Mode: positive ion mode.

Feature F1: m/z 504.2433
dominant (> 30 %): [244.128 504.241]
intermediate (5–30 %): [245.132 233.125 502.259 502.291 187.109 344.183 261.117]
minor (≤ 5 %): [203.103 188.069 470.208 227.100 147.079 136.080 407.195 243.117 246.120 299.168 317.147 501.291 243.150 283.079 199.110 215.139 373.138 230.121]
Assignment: Likely formula C24H33N5O7 ([M+H]+, ion C24H34N5O7+). (p = 0.91). Retention time: 62 s.
Chance of each structure for C24H33N5O7 [M+H]+: NC(=O)CCC(NC(=O)C1CCCN1C(=O)C(Cc1ccc(O)cc1)NC(=O)C1CCCN1)C(=O)O (in silico), p=0.16; NC(=O)CCC(NC(=O)C1CCCN1C(=O)C1CCCN1C(=O)C(N)Cc1ccc(O)cc1)C(=O)O (in silico), p=0.03; something else, p=0.81
Assigned peaks: 187.109: C8H15N2O3+; 203.103: C8H15N2O4+; 233.125: C8H17N4O4+; 244.128: C10H18N3O4+; 261.117: C9H17N4O5+; 504.241: C24H34N5O7+ precursor

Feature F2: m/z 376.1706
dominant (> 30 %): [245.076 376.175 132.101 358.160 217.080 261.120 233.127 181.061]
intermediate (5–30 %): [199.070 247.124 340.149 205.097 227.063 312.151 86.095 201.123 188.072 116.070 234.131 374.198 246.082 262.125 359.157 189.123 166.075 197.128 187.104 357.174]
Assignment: Likely formula C15H25N3O8 ([M+H]+, ion C15H26N3O8+). (p = 0.95). Retention time: 64 s.
Assigned peaks: 86.095: C5H12N+; 116.070: C5H10NO2+; 132.101: C6H14NO2+; 181.061: C8H9N2O3+; 188.072: C11H10NO2+; 189.123: C8H17N2O3+; 197.128: C10H17N2O2+; 199.070: C8H11N2O4+; 201.123: C9H17N2O3+; 205.097: C11H13N2O2+; 217.080: C8H13N2O5+; 233.127: C13H17N2O2+; 245.076: C9H13N2O6+; 340.149: C15H22N3O6+ (loss of 2 H2O); 358.160: C15H24N3O7+ (loss of H2O); 376.175: C15H26N3O8+ precursor

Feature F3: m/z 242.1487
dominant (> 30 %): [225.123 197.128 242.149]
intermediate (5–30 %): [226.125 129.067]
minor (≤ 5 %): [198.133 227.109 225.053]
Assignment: The ion is C11H20N3O3+. (p = 0.99). Retention time: 98 s.
Assigned peaks: 129.067: C5H9N2O2+; 197.128: C10H17N2O2+ (loss of CH3NO); 225.123: C11H17N2O3+ (loss of NH3); 242.149: C11H20N3O3+ precursor

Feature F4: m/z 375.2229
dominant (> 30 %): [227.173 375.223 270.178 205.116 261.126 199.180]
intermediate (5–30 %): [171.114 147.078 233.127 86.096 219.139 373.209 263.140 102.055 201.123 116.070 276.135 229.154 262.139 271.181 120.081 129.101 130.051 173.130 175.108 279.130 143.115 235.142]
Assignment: Likely formula C16H30N4O6 ([M+H]+, ion C16H31N4O6+). (p = 0.91). Retention time: 112 s.
Assigned peaks: 86.096: C5H12N+; 102.055: C4H8NO2+; 116.070: C5H10NO2+; 120.081: C8H10N+; 129.101: C6H13N2O+; 130.051: C5H8NO3+; 171.114: C8H15N2O2+; 173.130: C13H17+; 175.108: C7H15N2O3+; 199.180: C11H23N2O+; 201.123: C9H17N2O3+; 205.116: C8H17N2O4+; 219.139: C14H19O2+; 227.173: C12H23N2O2+; 229.154: C11H21N2O3+; 261.126: C14H17N2O3+; 262.139: C10H20N3O5+; 263.140: C14H19N2O3+; 270.178: C13H24N3O3+; 276.135: C14H18N3O3+ (loss of C2H13NO3); 279.130: C9H19N4O6+ (loss of C7H12); 375.223: C16H31N4O6+ precursor

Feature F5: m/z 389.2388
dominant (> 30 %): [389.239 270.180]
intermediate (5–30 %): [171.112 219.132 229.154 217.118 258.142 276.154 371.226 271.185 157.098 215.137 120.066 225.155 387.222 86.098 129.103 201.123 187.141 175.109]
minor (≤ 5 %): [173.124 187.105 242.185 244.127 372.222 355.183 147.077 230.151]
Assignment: Likely formula C17H32N4O6 ([M+H]+, ion C17H33N4O6+). (p = 0.98). Retention time: 117 s.
Chance of each structure for C17H32N4O6 [M+H]+: CC(N)C(=O)NC(C(=O)NC(C(=O)NC(C(=O)O)C(C)O)C(C)C)C(C)C, p=0.06; CC(C)CC(N)C(=O)NCC(=O)NC(C(=O)NC(C(=O)O)C(C)O)C(C)C (in silico), p=0.04; something else, p=0.90
Assigned peaks: 86.098: C5H12N+; 120.066: C4H10NO3+; 129.103: C6H13N2O+; 147.077: C5H11N2O3+; 157.098: C7H13N2O2+; 171.112: C8H15N2O2+; 175.109: C7H15N2O3+; 187.105: C8H15N2O3+; 201.123: C9H17N2O3+; 215.137: C10H19N2O3+; 217.118: C9H17N2O4+; 219.132: C9H19N2O4+; 225.155: C7H21N4O4+; 229.154: C11H21N2O3+; 242.185: C12H24N3O2+; 244.127: C10H18N3O4+; 258.142: C11H20N3O4+; 270.180: C13H24N3O3+; 276.154: C11H22N3O5+; 371.226: C17H31N4O5+ (loss of H2O); 389.239: C17H33N4O6+ precursor

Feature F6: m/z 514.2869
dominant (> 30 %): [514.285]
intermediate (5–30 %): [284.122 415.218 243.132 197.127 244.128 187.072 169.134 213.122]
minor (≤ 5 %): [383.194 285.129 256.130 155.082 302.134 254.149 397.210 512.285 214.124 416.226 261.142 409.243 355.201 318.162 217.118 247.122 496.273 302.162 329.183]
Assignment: Likely formula C23H39N5O8 ([M+H]+, ion C23H40N5O8+). (p = 0.96). Retention time: 139 s.
Assigned peaks: 155.082: C7H11N2O2+; 169.134: C9H17N2O+; 187.072: C7H11N2O4+; 197.127: C10H17N2O2+; 213.122: C10H17N2O3+; 217.118: C9H17N2O4+; 244.128: C10H18N3O4+; 247.122: C17H15N2+; 254.149: C12H20N3O3+; 256.130: C11H18N3O4+; 261.142: C11H21N2O5+; 329.183: C14H25N4O5+; 397.210: C18H29N4O6+; 409.243: C20H33N4O5+; 415.218: C18H31N4O7+ (loss of C5H9NO); 496.273: C23H38N5O7+ (loss of H2O); 514.285: C23H40N5O8+ precursor

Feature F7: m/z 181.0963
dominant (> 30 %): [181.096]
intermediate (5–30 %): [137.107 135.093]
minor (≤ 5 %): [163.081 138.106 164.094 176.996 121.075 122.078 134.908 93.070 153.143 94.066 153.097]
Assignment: Tentative composition C9H13N2O2+. (p = 0.83). Retention time: 151 s.
Assigned peaks: 121.075: C7H9N2+ (loss of C2H4O2); 135.093: C8H11N2+ (loss of CH2O2); 137.107: C8H13N2+ (loss of CO2); 181.096: C9H13N2O2+ precursor

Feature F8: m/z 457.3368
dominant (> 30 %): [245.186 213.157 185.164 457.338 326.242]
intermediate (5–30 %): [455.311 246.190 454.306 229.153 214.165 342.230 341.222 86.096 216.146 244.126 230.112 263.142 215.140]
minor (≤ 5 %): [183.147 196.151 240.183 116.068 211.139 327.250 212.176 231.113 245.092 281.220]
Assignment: Likely formula C23H44N4O5 ([M+H]+, ion C23H45N4O5+). (p = 0.93). Retention time: 189 s.
Assigned peaks: 86.096: C5H12N+; 183.147: C10H19N2O+; 185.164: C10H21N2O+; 211.139: C6H19N4O4+; 212.176: C11H22N3O+; 213.157: C11H21N2O2+; 215.140: C10H19N2O3+; 229.153: C11H21N2O3+; 230.112: C9H16N3O4+; 231.113: C13H15N2O2+; 244.126: C10H18N3O4+; 245.092: C13H13N2O3+; 245.186: C12H25N2O3+; 326.242: C17H32N3O3+; 341.222: C16H29N4O4+; 457.338: C23H45N4O5+ precursor

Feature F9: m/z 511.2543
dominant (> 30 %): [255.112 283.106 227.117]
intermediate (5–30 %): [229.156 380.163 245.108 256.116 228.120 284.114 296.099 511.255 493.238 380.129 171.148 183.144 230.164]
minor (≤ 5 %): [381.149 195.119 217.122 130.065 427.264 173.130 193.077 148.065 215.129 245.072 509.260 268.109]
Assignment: Likely formula C27H34N4O6 ([M+H]+, ion C27H35N4O6+). (p = 0.92). Retention time: 234 s.
Assigned peaks: 171.148: C9H19N2O+; 227.117: C14H15N2O+; 230.164: C14H20N3+; 245.108: C17H13N2+; 255.112: C15H15N2O2+; 284.114: C13H18NO6+; 511.255: C27H35N4O6+ precursor

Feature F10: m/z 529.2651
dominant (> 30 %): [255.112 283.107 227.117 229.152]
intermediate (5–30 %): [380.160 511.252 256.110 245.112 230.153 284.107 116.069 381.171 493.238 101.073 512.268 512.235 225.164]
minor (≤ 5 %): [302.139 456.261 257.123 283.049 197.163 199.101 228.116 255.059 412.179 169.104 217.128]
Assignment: The ion is C27H37N4O7+. Another ion of the same compound would help confirm this. (p = 0.95). Retention time: 234 s.
Assigned peaks: 225.164: C17H21+; 227.117: C14H15N2O+; 229.152: C11H21N2O3+; 245.112: C10H17N2O5+; 255.112: C15H15N2O2+; 257.123: C10H17N4O4+; 283.107: C16H15N2O3+; 284.107: C20H14NO+; 302.139: C17H20NO4+; 493.238: C27H33N4O5+ (loss of 2 H2O); 511.252: C27H35N4O6+ (loss of H2O); 512.235: C27H34N3O7+ (loss of NH3)

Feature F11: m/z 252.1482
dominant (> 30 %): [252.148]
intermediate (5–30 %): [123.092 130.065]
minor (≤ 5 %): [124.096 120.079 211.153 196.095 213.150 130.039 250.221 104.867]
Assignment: Likely formula C16H17N3 ([M+H]+, ion C16H18N3+). Likely class: Indoles and derivatives. (p = 0.97). Retention time: 264 s.
Assigned peaks: 120.079: C8H10N+; 123.092: C7H11N2+; 130.039: C7H4N3+; 130.065: C9H8N+; 252.148: C16H18N3+ precursor

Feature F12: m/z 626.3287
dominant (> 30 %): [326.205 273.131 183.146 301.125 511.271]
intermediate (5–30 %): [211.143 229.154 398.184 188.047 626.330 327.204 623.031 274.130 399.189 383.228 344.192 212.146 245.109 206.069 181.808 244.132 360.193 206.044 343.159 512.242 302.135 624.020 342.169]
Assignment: Likely formula C31H43N7O7 ([M+H]+, ion C31H44N7O7+). (p = 0.92). Retention time: 267 s.
Assigned peaks: 211.143: C11H19N2O2+; 229.154: C11H21N2O3+; 398.184: C20H24N5O4+; 626.330: C31H44N7O7+ precursor

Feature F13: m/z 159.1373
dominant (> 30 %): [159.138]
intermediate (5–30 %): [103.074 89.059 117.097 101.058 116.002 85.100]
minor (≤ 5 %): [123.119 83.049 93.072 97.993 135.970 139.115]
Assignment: Likely formula C9H18O2 ([M+H]+, ion C9H19O2+). (p = 0.94). Retention time: 305 s.
Chance of each structure for C9H18O2 [M+H]+: butyl (2R)-2-methylbutanoate, CCCCOC(=O)C(C)CC, p=0.30; Methyl n-octanoate, CCCCCCCC(=O)OC, p=0.10; Perlargonic acid, CCCCCCCCC(=O)O, p=0.05; Pentyl butyrate, CCCCCOC(=O)CCC, p=0.04; something else, p=0.51
Assigned peaks: 83.049: C5H7O+ (loss of C4H12O); 85.100: C6H13+ (loss of C3H6O2); 103.074: C5H11O2+ (loss of C4H8); 159.138: C9H19O2+ precursor

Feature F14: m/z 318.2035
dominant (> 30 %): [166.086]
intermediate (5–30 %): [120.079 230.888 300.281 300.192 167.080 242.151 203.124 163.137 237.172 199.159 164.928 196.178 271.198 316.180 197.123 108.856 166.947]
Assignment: The ion is C19H28NO3+. Likely class: Carboxylic acids and derivatives. (p = 0.94). Retention time: 323 s.
Assigned peaks: 166.086: C9H12NO2+; 242.151: C16H20NO+ (loss of C3H8O2)

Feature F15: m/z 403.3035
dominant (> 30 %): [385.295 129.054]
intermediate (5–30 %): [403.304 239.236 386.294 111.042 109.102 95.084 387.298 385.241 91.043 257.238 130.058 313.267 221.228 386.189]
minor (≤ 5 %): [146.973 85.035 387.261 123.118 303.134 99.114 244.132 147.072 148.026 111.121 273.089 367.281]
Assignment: The ion is C22H43O6+. Likely class: Fatty Acyls. (p = 0.99). Retention time: 412 s.
Chance of each structure for C22H44O7 [M+H-H2O]+: CCCCCCCCCCCCCCCC(=O)OC(C(O)CO)C(O)C(O)CO, p=0.13; CCCCCCCCCCCCCCCC(=O)OC(CO)C(O)C(O)C(O)CO, p=0.10; 2,3,4,5,6-pentahydroxyhexyl hexadecanoate, CCCCCCCCCCCCCCCC(=O)OCC(O)C(O)C(O)C(O)CO, p=0.05; something else, p=0.72
Assigned peaks: 95.084: C7H11+; 109.102: C8H13+; 111.042: C6H7O2+; 123.118: C9H15+; 129.054: C6H9O3+; 221.228: C16H29+; 239.236: C16H31O+; 385.295: C22H41O5+ (loss of H2O); 403.304: C22H43O6+ precursor

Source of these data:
Source: Staphylococcus epidermidis
Mass spectrometer: maXis
Setting: healthy human skin isolate
Medium: Tryptic Soy Broth
Material: bacterial culture supernatant extract
Extract: methanol
Dataset: Staphylococcus healthy skin isolates
